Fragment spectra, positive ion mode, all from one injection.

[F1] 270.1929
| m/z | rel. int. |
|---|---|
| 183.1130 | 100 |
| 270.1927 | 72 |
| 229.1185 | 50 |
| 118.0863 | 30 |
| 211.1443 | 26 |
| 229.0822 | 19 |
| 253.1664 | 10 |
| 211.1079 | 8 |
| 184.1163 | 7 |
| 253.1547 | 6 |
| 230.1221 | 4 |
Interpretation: C12H24N5O2+; most likely C12H23N5O2 as [M+H]+. No structure assigned. Likely class: Carboxylic acids and derivatives. Retention 62 s.
Candidates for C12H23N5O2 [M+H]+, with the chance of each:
cyclo(L-Leu-Arg), CC(C)CC1NC(=O)C(CCCNC(=N)N)NC1=O (50%)
CCC(C)C1NC(=O)C(CCCNC(=N)N)NC1=O (in silico) (6%)
something else (44%)
Peak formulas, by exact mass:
m/z 118.0863 C5H12NO2+
m/z 183.1130 C9H15N2O2+
m/z 211.1443 C11H19N2O2+
m/z 253.1664 C12H21N4O2+
m/z 270.1927 precursor

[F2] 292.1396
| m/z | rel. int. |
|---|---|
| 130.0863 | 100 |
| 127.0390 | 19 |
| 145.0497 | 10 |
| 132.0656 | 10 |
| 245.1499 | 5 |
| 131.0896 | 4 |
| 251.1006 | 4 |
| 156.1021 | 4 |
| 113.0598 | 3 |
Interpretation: C12H22NO7+; most likely C12H21NO7 as [M+H]+. No structure assigned. Retention 68 s.
Peak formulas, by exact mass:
m/z 127.0390 C6H7O3+
m/z 130.0863 C6H12NO2+
m/z 132.0656 C5H10NO3+
m/z 145.0497 C6H9O4+

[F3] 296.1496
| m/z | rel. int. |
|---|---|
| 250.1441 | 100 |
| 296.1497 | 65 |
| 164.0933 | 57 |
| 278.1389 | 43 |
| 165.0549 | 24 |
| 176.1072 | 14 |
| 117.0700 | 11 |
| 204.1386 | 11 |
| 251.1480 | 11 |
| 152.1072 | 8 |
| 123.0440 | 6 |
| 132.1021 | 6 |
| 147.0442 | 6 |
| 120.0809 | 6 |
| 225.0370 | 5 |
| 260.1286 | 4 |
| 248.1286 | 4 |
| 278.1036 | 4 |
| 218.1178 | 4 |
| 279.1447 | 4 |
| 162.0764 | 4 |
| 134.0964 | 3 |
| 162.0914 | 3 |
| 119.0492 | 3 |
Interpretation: C15H22NO5+; most likely C15H21NO5 as [M+H]+. No structure assigned. Retention 59 s.
Peak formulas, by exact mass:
m/z 117.0700 C9H9+
m/z 120.0809 C8H10N+
m/z 123.0440 C7H7O2+
m/z 132.1021 C6H14NO2+
m/z 147.0442 C9H7O2+
m/z 152.1072 C9H14NO+
m/z 165.0549 C9H9O3+
m/z 176.1072 C11H14NO+
m/z 204.1386 C13H18NO+
m/z 218.1178 C13H16NO2+
m/z 248.1286 C14H18NO3+
m/z 250.1441 C14H20NO3+
m/z 260.1286 C15H18NO3+
m/z 278.1389 C15H20NO4+
m/z 296.1497 precursor

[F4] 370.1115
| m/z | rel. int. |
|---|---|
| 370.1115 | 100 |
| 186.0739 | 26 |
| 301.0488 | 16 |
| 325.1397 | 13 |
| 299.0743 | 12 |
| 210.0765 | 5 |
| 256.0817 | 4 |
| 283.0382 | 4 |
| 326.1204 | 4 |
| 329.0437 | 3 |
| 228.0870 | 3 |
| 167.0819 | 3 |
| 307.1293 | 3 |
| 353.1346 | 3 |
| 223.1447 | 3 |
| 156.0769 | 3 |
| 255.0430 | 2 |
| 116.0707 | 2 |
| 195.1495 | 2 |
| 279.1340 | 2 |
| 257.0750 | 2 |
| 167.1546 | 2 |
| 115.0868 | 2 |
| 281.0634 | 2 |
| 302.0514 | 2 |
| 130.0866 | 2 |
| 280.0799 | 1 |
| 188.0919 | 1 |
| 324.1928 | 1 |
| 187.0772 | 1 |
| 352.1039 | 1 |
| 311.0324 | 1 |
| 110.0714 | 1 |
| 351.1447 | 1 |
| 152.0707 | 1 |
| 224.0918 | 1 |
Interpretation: C14H21NNaO9+; most likely C14H21NO9 as [M+Na]+. No structure assigned. This ion alone may not settle the call. Retention 61 s.
Peak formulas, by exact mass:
m/z 116.0707 C5H10NO2+
m/z 130.0866 C6H12NO2+
m/z 152.0707 C8H10NO2+
m/z 186.0739 C6H13NNaO4+
m/z 188.0919 C8H14NO4+
m/z 210.0765 C10H12NO4+
m/z 224.0918 C11H14NO4+
m/z 228.0870 C10H14NO5+
m/z 256.0817 C11H14NO6+
m/z 280.0799 C11H15NNaO6+
m/z 281.0634 C11H14NaO7+
m/z 299.0743 C11H16NaO8+
m/z 326.1204 C13H21NNaO7+
m/z 370.1115 precursor

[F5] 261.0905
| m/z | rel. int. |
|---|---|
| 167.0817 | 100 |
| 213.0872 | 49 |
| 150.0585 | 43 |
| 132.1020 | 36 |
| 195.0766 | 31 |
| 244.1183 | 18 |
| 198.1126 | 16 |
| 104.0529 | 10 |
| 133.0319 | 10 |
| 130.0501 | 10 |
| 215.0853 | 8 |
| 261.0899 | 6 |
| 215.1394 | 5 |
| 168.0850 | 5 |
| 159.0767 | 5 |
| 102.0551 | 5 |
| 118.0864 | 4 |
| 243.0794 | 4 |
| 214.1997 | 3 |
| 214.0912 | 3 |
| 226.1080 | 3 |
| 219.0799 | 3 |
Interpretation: C10H17N2O4S+; most likely C10H16N2O4S as [M+H]+. No structure assigned. Retention 62 s.
Peak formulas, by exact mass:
m/z 102.0551 C4H8NO2+
m/z 104.0529 C4H10NS+
m/z 118.0864 C5H12NO2+
m/z 130.0501 C5H8NO3+
m/z 132.1020 C6H14NO2+
m/z 133.0319 C5H9O2S+
m/z 150.0585 C5H12NO2S+
m/z 159.0767 C6H11N2O3+
m/z 167.0817 C8H11N2O2+
m/z 195.0766 C9H11N2O3+
m/z 198.1126 C10H16NO3+
m/z 213.0872 C9H13N2O4+
m/z 215.0853 C9H15N2O2S+
m/z 243.0794 C10H15N2O3S+
m/z 261.0899 precursor

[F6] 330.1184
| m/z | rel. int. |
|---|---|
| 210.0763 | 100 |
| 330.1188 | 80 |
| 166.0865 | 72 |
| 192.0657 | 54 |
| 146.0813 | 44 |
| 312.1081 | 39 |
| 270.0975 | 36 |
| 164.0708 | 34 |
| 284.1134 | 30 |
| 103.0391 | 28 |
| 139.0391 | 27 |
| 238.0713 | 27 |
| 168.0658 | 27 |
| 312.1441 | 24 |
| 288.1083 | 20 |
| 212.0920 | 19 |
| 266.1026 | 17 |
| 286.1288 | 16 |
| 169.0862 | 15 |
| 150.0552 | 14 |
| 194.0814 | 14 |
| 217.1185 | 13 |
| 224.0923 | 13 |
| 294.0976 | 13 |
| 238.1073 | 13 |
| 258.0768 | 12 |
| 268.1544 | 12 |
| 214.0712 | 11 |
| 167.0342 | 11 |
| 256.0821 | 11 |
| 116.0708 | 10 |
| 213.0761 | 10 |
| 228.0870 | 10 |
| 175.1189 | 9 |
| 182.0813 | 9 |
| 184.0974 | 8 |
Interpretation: The ion is C14H20NO8+. Retention 63 s.
Peak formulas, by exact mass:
m/z 103.0391 C4H7O3+
m/z 116.0708 C5H10NO2+
m/z 139.0391 C7H7O3+
m/z 146.0813 C6H12NO3+
m/z 150.0552 C8H8NO2+
m/z 164.0708 C9H10NO2+
m/z 166.0865 C9H12NO2+
m/z 167.0342 C8H7O4+
m/z 168.0658 C8H10NO3+
m/z 169.0862 C9H13O3+
m/z 182.0813 C9H12NO3+
m/z 184.0974 C9H14NO3+
m/z 192.0657 C10H10NO3+
m/z 194.0814 C10H12NO3+
m/z 210.0763 C10H12NO4+
m/z 212.0920 C10H14NO4+
m/z 213.0761 C10H13O5+
m/z 214.0712 C9H12NO5+
m/z 224.0923 C11H14NO4+
m/z 228.0870 C10H14NO5+
m/z 238.0713 C11H12NO5+
m/z 238.1073 C12H16NO4+
m/z 256.0821 C11H14NO6+
m/z 258.0768 C14H12NO4+
m/z 266.1026 C13H16NO5+
m/z 270.0975 C12H16NO6+
m/z 284.1134 C13H18NO6+
m/z 286.1288 C13H20NO6+
m/z 288.1083 C12H18NO7+
m/z 294.0976 C14H16NO6+
m/z 312.1081 C14H18NO7+
m/z 330.1188 precursor

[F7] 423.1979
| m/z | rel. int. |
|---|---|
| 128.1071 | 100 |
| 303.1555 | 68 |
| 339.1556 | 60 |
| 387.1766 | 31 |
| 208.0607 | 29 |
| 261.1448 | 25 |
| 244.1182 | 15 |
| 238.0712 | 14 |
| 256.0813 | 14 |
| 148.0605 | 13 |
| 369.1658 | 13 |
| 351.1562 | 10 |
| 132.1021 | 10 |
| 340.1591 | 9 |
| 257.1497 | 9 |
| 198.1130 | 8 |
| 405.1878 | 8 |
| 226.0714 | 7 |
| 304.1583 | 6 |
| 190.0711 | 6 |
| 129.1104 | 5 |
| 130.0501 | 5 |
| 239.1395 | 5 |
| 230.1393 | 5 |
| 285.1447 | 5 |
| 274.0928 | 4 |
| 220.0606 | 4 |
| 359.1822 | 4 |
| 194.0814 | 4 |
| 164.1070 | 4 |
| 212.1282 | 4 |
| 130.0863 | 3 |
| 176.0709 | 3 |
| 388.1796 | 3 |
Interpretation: C17H31N2O10+; most likely C17H30N2O10 as [M+H]+. No structure assigned. Likely class: Carboxylic acids and derivatives. Retention 63 s.
Peak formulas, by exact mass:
m/z 128.1071 C7H14NO+
m/z 130.0501 C5H8NO3+
m/z 132.1021 C6H14NO2+
m/z 148.0605 C5H10NO4+
m/z 190.0711 C7H12NO5+
m/z 198.1130 C10H16NO3+
m/z 208.0607 C10H10NO4+
m/z 220.0606 C11H10NO4+
m/z 226.0714 C10H12NO5+
m/z 230.1393 C11H20NO4+
m/z 239.1395 C12H19N2O3+
m/z 244.1182 C11H18NO5+
m/z 257.1497 C12H21N2O4+
m/z 261.1448 C11H21N2O5+
m/z 274.0928 C11H16NO7+
m/z 285.1447 C13H21N2O5+
m/z 303.1555 C13H23N2O6+
m/z 339.1556 C16H23N2O6+
m/z 351.1562 C17H23N2O6+
m/z 369.1658 C17H25N2O7+
m/z 387.1766 C17H27N2O8+
m/z 405.1878 C17H29N2O9+

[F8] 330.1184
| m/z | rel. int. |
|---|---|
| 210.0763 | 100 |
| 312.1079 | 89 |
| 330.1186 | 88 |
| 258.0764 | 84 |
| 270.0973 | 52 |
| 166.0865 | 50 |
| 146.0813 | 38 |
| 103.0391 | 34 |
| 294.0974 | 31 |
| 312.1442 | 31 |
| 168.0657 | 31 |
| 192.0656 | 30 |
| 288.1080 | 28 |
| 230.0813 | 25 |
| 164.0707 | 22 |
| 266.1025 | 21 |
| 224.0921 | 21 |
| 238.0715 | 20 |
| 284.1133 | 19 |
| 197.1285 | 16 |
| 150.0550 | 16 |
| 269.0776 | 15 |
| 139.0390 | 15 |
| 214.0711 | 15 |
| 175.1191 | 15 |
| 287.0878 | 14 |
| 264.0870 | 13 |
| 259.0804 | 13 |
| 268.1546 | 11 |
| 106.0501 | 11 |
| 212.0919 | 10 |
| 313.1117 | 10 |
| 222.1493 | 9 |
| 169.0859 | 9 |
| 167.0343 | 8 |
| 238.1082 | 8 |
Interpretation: The ion is C14H20NO8+. Retention 68 s.
Peak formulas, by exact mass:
m/z 103.0391 C4H7O3+
m/z 106.0501 C3H8NO3+
m/z 139.0390 C7H7O3+
m/z 146.0813 C6H12NO3+
m/z 150.0550 C8H8NO2+
m/z 164.0707 C9H10NO2+
m/z 166.0865 C9H12NO2+
m/z 167.0343 C8H7O4+
m/z 168.0657 C8H10NO3+
m/z 169.0859 C9H13O3+
m/z 192.0656 C10H10NO3+
m/z 210.0763 C10H12NO4+
m/z 212.0919 C10H14NO4+
m/z 214.0711 C9H12NO5+
m/z 224.0921 C11H14NO4+
m/z 230.0813 C13H12NO3+
m/z 238.0715 C11H12NO5+
m/z 238.1082 C12H16NO4+
m/z 258.0764 C14H12NO4+
m/z 264.0870 C13H14NO5+
m/z 266.1025 C13H16NO5+
m/z 270.0973 C12H16NO6+
m/z 284.1133 C13H18NO6+
m/z 288.1080 C12H18NO7+
m/z 294.0974 C14H16NO6+
m/z 312.1079 C14H18NO7+
m/z 330.1186 precursor

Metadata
Organism or sample type: Actinobacteria bacterium OK006
Instrument: Q Exactive
Strain: Actinobacteria bacterium OK006
Material: culture supernatant
Extract: methanol-water (1:1)
Method: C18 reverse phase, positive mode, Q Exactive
Medium: R2A
Dataset: Populus trees 153 microbial isolates
Accession: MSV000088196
